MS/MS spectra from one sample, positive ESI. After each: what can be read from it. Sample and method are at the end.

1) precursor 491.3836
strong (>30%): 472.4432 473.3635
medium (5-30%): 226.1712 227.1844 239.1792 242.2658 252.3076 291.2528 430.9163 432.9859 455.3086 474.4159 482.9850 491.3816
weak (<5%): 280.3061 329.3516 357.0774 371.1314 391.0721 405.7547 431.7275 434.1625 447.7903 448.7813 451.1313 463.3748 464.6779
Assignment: Unassigned. Retention time: 14.2 min.

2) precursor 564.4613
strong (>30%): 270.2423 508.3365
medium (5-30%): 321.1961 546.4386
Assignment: No confident match or formula. Retention time: 13.4 min.

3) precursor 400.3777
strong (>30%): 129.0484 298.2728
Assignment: Composition C24H50NO3+; not identified further. Retention time: 13.8 min.
Assigned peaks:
- 298.2728 C18H36NO2+

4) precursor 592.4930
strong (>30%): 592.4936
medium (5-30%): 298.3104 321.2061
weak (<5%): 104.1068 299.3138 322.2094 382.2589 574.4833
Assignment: Formula C36H65NO5 ([M+H]+), rings plus double bonds: 5. No structure assigned. Retention time: 14.8 min.
Assigned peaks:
- 104.1068 C5H14NO+
- 298.3104 C19H40NO+
- 321.2061 C19H29O4+
- 382.2589 C21H36NO5+
- 574.4833 C36H64NO4+ (H2O lost)
- 592.4936 C36H66NO5+ (precursor)

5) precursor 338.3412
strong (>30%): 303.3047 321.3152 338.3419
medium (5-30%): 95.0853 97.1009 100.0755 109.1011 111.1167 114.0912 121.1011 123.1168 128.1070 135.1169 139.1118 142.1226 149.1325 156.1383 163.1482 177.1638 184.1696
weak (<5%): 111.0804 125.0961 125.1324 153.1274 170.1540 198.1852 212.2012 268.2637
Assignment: Lipid FA 22:1 amide (C22H43NO, [M+H]+), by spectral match. Belongs to fatty acid amide. Retention time: 13.9 min.
Assigned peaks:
- 97.1009 C7H13+
- 109.1011 C8H13+
- 111.1167 C8H15+
- 114.0912 C6H12NO+
- 121.1011 C9H13+
- 123.1168 C9H15+
- 125.1324 C9H17+
- 128.1070 C7H14NO+
- 135.1169 C10H15+
- 139.1118 C9H15O+
- 142.1226 C8H16NO+
- 149.1325 C11H17+
- 153.1274 C10H17O+
- 156.1383 C9H18NO+
- 163.1482 C12H19+
- 170.1540 C10H20NO+
- 177.1638 C13H21+
- 184.1696 C11H22NO+
- 198.1852 C12H24NO+
- 212.2012 C13H26NO+
- 268.2637 C17H34NO+ (C5H10 lost)
- 303.3047 C22H39+ (H2O + NH3 lost)
- 321.3152 C22H41O+ (NH3 lost)
- 338.3419 C22H44NO+ (precursor)

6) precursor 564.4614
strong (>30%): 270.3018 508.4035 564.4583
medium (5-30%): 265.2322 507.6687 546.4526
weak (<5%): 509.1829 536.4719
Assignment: Unassigned. Retention time: 14.0 min.

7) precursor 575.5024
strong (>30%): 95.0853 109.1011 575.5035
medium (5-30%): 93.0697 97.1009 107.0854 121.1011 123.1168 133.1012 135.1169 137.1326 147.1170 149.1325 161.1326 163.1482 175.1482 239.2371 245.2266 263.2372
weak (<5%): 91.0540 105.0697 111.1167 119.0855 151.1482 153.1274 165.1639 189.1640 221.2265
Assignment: Composition C37H67O4+; not identified further. Class: Glycerolipids. Retention time: 15.1 min.
Assigned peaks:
- 91.0540 C7H7+
- 93.0697 C7H9+
- 95.0853 C7H11+
- 97.1009 C7H13+
- 105.0697 C8H9+
- 107.0854 C8H11+
- 109.1011 C8H13+
- 111.1167 C8H15+
- 119.0855 C9H11+
- 121.1011 C9H13+
- 123.1168 C9H15+
- 133.1012 C10H13+
- 135.1169 C10H15+
- 137.1326 C10H17+
- 147.1170 C11H15+
- 149.1325 C11H17+
- 151.1482 C11H19+
- 153.1274 C10H17O+
- 161.1326 C12H17+
- 163.1482 C12H19+
- 165.1639 C12H21+
- 175.1482 C13H19+
- 189.1640 C14H21+
- 221.2265 C16H29+
- 239.2371 C16H31O+
- 245.2266 C18H29+
- 263.2372 C18H31O+
- 575.5035 C37H67O4+ (precursor)

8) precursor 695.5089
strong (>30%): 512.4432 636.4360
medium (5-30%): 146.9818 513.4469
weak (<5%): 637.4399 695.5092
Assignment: Ion C37H73N2NaO6P+, likely [M+Na]+ of C37H73N2O6P; structure open. Class: Sphingolipids. Retention time: 13.7 min.
Assigned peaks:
- 146.9818 C2H5NaO4P+
- 512.4432 C32H59NNaO2+
- 636.4360 C34H64NNaO6P+ (C3H9N lost)
- 695.5092 C37H73N2NaO6P+ (precursor)

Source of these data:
Sample origin: Homo sapiens
Material: plasma
Extract: modified Folch chloroform/methanol
Method: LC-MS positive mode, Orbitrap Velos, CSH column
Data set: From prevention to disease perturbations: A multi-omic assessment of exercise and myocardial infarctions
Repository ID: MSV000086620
